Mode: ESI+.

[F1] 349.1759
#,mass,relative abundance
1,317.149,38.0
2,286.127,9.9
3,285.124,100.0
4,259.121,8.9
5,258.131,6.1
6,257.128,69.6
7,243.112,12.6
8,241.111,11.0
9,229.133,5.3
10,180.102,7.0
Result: C18H25N2O5+; most likely C18H24N2O5 as [M+H]+. No structure assigned. Elutes at 2.9 min.
Peaks: 317.149 C17H21N2O4+ | 285.124 C16H17N2O3+ | 257.128 C15H17N2O2+ | 243.112 C14H15N2O2+ | 229.133 C14H17N2O+ | 180.102 C10H14NO2+

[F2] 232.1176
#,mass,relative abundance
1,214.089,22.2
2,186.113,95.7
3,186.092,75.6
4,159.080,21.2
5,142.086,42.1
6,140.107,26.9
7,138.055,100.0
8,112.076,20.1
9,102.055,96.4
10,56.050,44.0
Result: C10H18NO5+; most likely C10H17NO5 as [M+H]+. No structure assigned. Class: Carboxylic acids and derivatives. Elutes at 2.0 min.
Peaks: 186.113 C9H16NO3+ | 142.086 C7H12NO2+ | 140.107 C8H14NO+ | 138.055 C7H8NO2+ | 112.076 C6H10NO+ | 102.055 C4H8NO2+ | 56.050 C3H6N+
Candidates for C10H17NO5 [M+H]+, with the chance of each: aminoadipic-acid-C4:0, CCCC(=O)NC(CCCC(=O)O)C(=O)O (4%) | CCC(C)C(=O)C(=O)NC(C(=O)O)C(C)O (in silico) (4%) | CC(C)CC(=O)C(=O)NC(C(=O)O)C(C)O (in silico) (4%) | none of these (88%)

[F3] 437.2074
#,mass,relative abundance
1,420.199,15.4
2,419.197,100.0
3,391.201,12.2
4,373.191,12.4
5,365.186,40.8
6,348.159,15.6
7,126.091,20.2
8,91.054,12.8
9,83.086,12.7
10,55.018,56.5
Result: The ion is C25H29N2O5+. Elutes at 2.9 min.
Peaks: 419.197 C25H27N2O4+ | 391.201 C24H27N2O3+ | 373.191 C24H25N2O2+ | 365.186 C22H25N2O3+ | 348.159 C22H22NO3+ | 126.091 C7H12NO+ | 91.054 C7H7+ | 83.086 C6H11+ | 55.018 C3H3O+

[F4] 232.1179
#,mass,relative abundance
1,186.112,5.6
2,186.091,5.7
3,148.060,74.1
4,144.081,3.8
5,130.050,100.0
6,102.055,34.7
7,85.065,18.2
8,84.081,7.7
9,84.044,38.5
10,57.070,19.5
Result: C10H18NO5+; most likely C10H17NO5 as [M+H]+. No structure assigned. Class: Carboxylic acids and derivatives. Elutes at 1.6 min.
Peaks: 186.112 C9H16NO3+ | 148.060 C5H10NO4+ | 130.050 C5H8NO3+ | 102.055 C4H8NO2+ | 85.065 C5H9O+ | 84.081 C5H10N+ | 84.044 C4H6NO+ | 57.070 C4H9+
Candidates for C10H17NO5 [M+H]+, with the chance of each: CC(C)CC(=O)NC(CCC(=O)O)C(=O)O (32%) | Glu-C5:0, CCCCC(=O)NC(CCC(=O)O)C(=O)O (in silico) (3%) | none of these (65%)

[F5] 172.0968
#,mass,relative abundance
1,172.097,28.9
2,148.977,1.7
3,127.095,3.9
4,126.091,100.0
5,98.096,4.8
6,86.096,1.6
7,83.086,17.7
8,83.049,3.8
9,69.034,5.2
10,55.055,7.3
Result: C8H14NO3+; most likely C8H13NO3 as [M+H]+. No structure assigned. Elutes at 1.6 min.
Peaks: 172.097 precursor | 126.091 C7H12NO+ | 98.096 C6H12N+ | 83.086 C6H11+ | 69.034 C4H5O+ | 55.055 C4H7+

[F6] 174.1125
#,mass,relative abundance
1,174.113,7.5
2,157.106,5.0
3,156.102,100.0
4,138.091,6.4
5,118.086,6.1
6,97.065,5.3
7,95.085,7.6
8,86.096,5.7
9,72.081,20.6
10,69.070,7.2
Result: C8H16NO3+; most likely C8H15NO3 as [M+H]+. No structure assigned. Elutes at 1.6 min.
Peaks: 174.113 precursor | 156.102 C8H14NO2+ | 138.091 C8H12NO+ | 118.086 C5H12NO2+ | 97.065 C6H9O+ | 95.085 C7H11+ | 86.096 C5H12N+ | 72.081 C4H10N+ | 69.070 C5H9+

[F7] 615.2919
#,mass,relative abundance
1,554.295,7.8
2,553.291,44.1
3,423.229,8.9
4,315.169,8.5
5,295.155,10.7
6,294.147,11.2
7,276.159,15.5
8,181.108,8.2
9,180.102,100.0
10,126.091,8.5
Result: Unknown. Elutes at 2.4 min.

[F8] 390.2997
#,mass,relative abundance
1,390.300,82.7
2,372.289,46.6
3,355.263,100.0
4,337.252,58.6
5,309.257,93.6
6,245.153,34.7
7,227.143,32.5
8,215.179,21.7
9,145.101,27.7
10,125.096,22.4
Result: The ion is C24H40NO3+. Class: Steroids and steroid derivatives. Elutes at 2.9 min.
Peaks: 390.300 precursor | 372.289 C24H38NO2+ | 355.263 C24H35O2+ | 337.252 C24H33O+ | 309.257 C23H33+ | 245.153 C16H21O2+ | 215.179 C16H23+ | 145.101 C11H13+ | 125.096 C8H13O+

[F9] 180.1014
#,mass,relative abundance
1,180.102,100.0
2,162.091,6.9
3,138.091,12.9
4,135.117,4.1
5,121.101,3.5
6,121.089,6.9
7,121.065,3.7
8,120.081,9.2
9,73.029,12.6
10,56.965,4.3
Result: The ion is C10H14NO2+. Elutes at 2.5 min.
Peaks: 180.102 precursor | 162.091 C10H12NO+ | 138.091 C8H12NO+ | 121.101 C9H13+ | 121.089 C8H11N+• | 121.065 C8H9O+ | 120.081 C8H10N+ | 73.029 C3H5O2+

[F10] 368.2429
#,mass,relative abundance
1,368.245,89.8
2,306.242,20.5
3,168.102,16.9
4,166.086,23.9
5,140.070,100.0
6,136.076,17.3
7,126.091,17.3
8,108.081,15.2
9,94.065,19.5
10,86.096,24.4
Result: No confident match or formula. Elutes at 2.4 min.

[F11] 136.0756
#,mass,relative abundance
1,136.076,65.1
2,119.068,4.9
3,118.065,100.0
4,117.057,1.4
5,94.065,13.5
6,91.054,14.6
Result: The ion is C8H10NO+. Elutes at 2.4 min.
Peaks: 136.076 precursor | 118.065 C8H8N+ | 94.065 C6H8N+ | 91.054 C7H7+

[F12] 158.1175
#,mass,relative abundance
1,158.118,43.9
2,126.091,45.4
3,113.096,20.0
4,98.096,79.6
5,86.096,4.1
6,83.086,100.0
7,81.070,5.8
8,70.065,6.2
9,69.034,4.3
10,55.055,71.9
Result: The ion is C8H16NO2+. Elutes at 2.3 min.
Peaks: 158.118 precursor | 126.091 C7H12NO+ | 113.096 C7H13O+ | 98.096 C6H12N+ | 86.096 C5H12N+ | 83.086 C6H11+ | 81.070 C6H9+ | 70.065 C4H8N+ | 69.034 C4H5O+ | 55.055 C4H7+

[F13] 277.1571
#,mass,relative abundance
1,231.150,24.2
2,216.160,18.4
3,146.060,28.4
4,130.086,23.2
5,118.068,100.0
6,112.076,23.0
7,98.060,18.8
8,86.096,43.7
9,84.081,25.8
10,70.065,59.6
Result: No annotation. Elutes at 1.7 min.

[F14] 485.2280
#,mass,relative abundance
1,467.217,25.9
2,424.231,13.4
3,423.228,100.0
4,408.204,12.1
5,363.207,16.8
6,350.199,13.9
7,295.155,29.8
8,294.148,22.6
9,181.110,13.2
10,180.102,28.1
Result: Level 4: C26H33N2O7+. Elutes at 2.0 min.
Peaks: 467.217 C26H31N2O6+ | 423.228 C25H31N2O4+ | 408.204 C24H28N2O4+• | 363.207 C23H27N2O2+ | 350.199 C22H26N2O2+• | 295.155 C19H21NO2+• | 294.148 C19H20NO2+ | 181.110 C10H15NO2+• | 180.102 C10H14NO2+

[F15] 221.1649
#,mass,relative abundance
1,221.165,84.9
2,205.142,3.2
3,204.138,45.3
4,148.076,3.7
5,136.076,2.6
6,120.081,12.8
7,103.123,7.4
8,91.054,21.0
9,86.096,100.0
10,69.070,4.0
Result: C13H21N2O+; most likely C13H20N2O as [M+H]+. No structure assigned. Class: Benzene and substituted derivatives. Elutes at 1.4 min.
Peaks: 221.165 precursor | 204.138 C13H18NO+ | 120.081 C8H10N+ | 103.123 C5H15N2+ | 91.054 C7H7+ | 86.096 C5H12N+ | 69.070 C5H9+
Candidates for C13H20N2O [M+H]+, with the chance of each: N-(5-aminopentyl)-2-phenylacetamide, NCCCCCNC(=O)Cc1ccccc1 (in silico) (23%) | none of these (77%)

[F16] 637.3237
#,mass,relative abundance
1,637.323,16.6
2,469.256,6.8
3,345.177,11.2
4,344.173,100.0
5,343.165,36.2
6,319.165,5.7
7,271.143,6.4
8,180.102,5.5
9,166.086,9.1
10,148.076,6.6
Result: Unknown. Elutes at 2.5 min.

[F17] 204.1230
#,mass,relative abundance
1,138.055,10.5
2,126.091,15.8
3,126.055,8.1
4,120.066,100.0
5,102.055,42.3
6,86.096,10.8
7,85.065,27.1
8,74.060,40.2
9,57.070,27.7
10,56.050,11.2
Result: The ion is C9H18NO4+. Class: Carboxylic acids and derivatives. Elutes at 1.4 min.
Peaks: 138.055 C7H8NO2+ | 126.091 C7H12NO+ | 126.055 C6H8NO2+ | 120.066 C4H10NO3+ | 102.055 C4H8NO2+ | 86.096 C5H12N+ | 85.065 C5H9O+ | 74.060 C3H8NO+ | 57.070 C4H9+ | 56.050 C3H6N+

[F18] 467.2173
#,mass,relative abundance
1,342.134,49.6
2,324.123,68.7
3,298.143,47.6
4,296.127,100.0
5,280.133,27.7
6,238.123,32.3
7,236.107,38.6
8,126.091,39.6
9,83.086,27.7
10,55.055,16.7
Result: The ion is C26H31N2O6+. Elutes at 3.1 min.
Peaks: 342.134 C19H20NO5+ | 324.123 C19H18NO4+ | 298.143 C18H20NO3+ | 296.127 C18H18NO3+ | 280.133 C18H18NO2+ | 238.123 C16H16NO+ | 236.107 C16H14NO+ | 126.091 C7H12NO+ | 83.086 C6H11+ | 55.055 C4H7+

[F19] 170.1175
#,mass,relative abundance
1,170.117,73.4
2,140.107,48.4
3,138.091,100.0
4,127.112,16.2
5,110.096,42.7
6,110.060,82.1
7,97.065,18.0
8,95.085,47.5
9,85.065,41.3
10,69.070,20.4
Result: The ion is C9H16NO2+. Elutes at 1.7 min.
Peaks: 170.117 precursor | 140.107 C8H14NO+ | 138.091 C8H12NO+ | 127.112 C8H15O+ | 110.096 C7H12N+ | 110.060 C6H8NO+ | 97.065 C6H9O+ | 95.085 C7H11+ | 85.065 C5H9O+ | 69.070 C5H9+

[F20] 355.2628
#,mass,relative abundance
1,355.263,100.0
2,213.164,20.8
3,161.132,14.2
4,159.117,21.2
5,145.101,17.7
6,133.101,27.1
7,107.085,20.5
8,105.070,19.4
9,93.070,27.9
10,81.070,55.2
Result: The ion is C24H35O2+. Class: Steroids and steroid derivatives. Elutes at 3.2 min.
Peaks: 355.263 precursor | 213.164 C16H21+ | 161.132 C12H17+ | 159.117 C12H15+ | 145.101 C11H13+ | 133.101 C10H13+ | 107.085 C8H11+ | 105.070 C8H9+ | 93.070 C7H9+ | 81.070 C6H9+

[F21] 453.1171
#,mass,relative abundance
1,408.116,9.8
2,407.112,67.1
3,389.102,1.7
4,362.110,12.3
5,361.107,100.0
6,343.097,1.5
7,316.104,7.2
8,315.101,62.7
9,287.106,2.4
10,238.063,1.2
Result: C24H21O9+; most likely C24H20O9 as [M+H]+. No structure assigned. Elutes at 2.6 min.
Peaks: 407.112 C23H19O7+ | 361.107 C22H17O5+ | 315.101 C21H15O3+
Candidates for C24H20O9 [M+H]+, with the chance of each: O=C(O)Cc1ccc(O)c(-c2cc(CC(=O)O)cc(-c3cc(CC(=O)O)ccc3O)c2O)c1 (14%) | O=C(O)Cc1ccc(Oc2cc(CC(=O)O)cc(Oc3ccc(CC(=O)O)cc3)c2O)cc1 (in silico) (13%) | none of these (73%)

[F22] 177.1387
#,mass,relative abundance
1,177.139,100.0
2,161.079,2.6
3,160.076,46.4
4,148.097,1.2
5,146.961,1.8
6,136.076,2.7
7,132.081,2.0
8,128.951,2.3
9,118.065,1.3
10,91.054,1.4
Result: No confident match or formula. Elutes at 1.7 min.

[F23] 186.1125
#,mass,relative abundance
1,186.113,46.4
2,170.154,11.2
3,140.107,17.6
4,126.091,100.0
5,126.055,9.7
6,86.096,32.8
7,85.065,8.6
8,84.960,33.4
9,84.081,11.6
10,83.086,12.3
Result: The ion is C9H16NO3+. Elutes at 2.0 min.
Peaks: 186.113 precursor | 140.107 C8H14NO+ | 126.091 C7H12NO+ | 126.055 C6H8NO2+ | 86.096 C5H12N+ | 85.065 C5H9O+ | 84.081 C5H10N+ | 83.086 C6H11+

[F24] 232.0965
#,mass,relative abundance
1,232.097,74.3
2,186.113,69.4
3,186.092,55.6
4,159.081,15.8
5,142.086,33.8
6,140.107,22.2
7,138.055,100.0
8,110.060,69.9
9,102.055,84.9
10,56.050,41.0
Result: The ion is C13H14NO3+. Elutes at 2.2 min.
Peaks: 232.097 precursor | 186.092 C12H12NO+ | 159.081 C11H11O+ | 138.055 C7H8NO2+ | 110.060 C6H8NO+ | 102.055 C4H8NO2+ | 56.050 C3H6N+

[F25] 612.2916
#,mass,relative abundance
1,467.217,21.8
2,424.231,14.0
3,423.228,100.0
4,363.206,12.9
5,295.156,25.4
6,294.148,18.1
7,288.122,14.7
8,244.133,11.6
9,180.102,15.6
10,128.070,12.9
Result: No annotation. Elutes at 2.2 min.

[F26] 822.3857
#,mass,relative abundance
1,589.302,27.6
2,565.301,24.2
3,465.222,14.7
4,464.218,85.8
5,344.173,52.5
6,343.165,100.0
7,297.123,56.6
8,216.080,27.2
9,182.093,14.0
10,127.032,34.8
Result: No annotation. Elutes at 2.1 min.

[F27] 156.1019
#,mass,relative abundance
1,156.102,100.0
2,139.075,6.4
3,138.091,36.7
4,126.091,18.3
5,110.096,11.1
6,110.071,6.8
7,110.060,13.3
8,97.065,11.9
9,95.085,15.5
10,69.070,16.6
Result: The ion is C8H14NO2+. Elutes at 1.4 min.
Peaks: 156.102 precursor | 139.075 C8H11O2+ | 138.091 C8H12NO+ | 126.091 C7H12NO+ | 110.096 C7H12N+ | 110.060 C6H8NO+ | 97.065 C6H9O+ | 95.085 C7H11+ | 69.070 C5H9+

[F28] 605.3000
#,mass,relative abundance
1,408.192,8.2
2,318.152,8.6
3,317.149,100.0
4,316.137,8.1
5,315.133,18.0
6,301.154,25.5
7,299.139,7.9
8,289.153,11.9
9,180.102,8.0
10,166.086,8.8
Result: Unknown. Elutes at 3.0 min.

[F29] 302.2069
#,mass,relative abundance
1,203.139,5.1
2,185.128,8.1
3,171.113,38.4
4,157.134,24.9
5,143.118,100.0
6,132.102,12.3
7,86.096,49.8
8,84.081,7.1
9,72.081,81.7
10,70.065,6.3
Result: C14H28N3O4+; most likely C14H27N3O4 as [M+H]+. No structure assigned. Elutes at 1.7 min.
Peaks: 203.139 C9H19N2O3+ | 185.128 C9H17N2O2+ | 171.113 C8H15N2O2+ | 157.134 C8H17N2O+ | 143.118 C7H15N2O+ | 132.102 C6H14NO2+ | 86.096 C5H12N+ | 84.081 C5H10N+ | 72.081 C4H10N+ | 70.065 C4H8N+
Candidates for C14H27N3O4 [M+H]+, with the chance of each: Ala-Val-Ile, CCC(C)C(NC(=O)C(NC(=O)C(C)N)C(C)C)C(=O)O (18%) | Ala-Val-Leu, CC(C)CC(NC(=O)C(NC(=O)C(C)N)C(C)C)C(=O)O (12%) | none of these (70%)

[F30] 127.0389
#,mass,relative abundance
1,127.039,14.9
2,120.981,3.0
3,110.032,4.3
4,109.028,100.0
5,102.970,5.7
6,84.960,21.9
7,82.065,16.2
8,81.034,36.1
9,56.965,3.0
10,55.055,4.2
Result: The ion is C6H7O3+. Elutes at 1.6 min.
Peaks: 127.039 precursor | 109.028 C6H5O2+ | 81.034 C5H5O+ | 55.055 C4H7+

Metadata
Source given for the study: environmental samples
Instrument: Q Exactive
Preparation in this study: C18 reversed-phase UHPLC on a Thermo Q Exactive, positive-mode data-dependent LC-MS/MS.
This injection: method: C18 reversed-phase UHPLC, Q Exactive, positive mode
Dataset: EMP 500 Metabolomics
Accession: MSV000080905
